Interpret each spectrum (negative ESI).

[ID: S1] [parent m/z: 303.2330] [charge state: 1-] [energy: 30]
[59.0138, 100] C2H3O2-,
[73.0295, 26] C3H5O2-,
[87.0087, 65],
[113.0609, 21] C6H9O2-,
[113.9232, 20],
[174.1393, 21],
[273.8319, 19],
[299.8473, 22],
[303.2331, 30] C20H31O2- (precursor)
END
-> Composition C20H31O2-; not identified further. Possibly formed in the source. Confidence 0.93. RT 809 s.

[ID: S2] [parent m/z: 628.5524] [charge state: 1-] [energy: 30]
[253.2167, 11] C16H29O2-,
[326.3085, 40],
[338.3083, 25],
[568.5323, 100] C35H70NO4- loss of C2H4O2
END
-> C37H74NO6-; most likely C35H71NO4 as [M+CH3COO]-. No structure assigned. Class: Sphingolipids. Confidence 0.91. RT 818 s.

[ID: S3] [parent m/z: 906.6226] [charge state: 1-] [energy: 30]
[121.0296, 12] C7H5O2-,
[257.2291, 15],
[294.7739, 9],
[301.2179, 100] C20H29O2-,
[302.2189, 10],
[323.2953, 55] C21H39O2-,
[731.5514, 11],
[832.5896, 38]
END
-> Fragments are those of a phosphatidylcholine. Mass fits PC 20:5_21:1, C49H86NO8P, as [M+CH3COO]-. Double-bond positions are not determined. RT 818 s.

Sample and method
Species: Caenorhabditis elegans
Mass spectrometer: Thermo Orbitrap ID-X Tribrid
Method: negative mode lipidomics, C18
Material: whole worms (day 1 adults)
Genotype: osm-8(dr170) mutant
Medium: NGM plates with OP50, 51 mM NaCl
Time: day 1 adult
This injection: sample source: C.Elegans tissue
Study: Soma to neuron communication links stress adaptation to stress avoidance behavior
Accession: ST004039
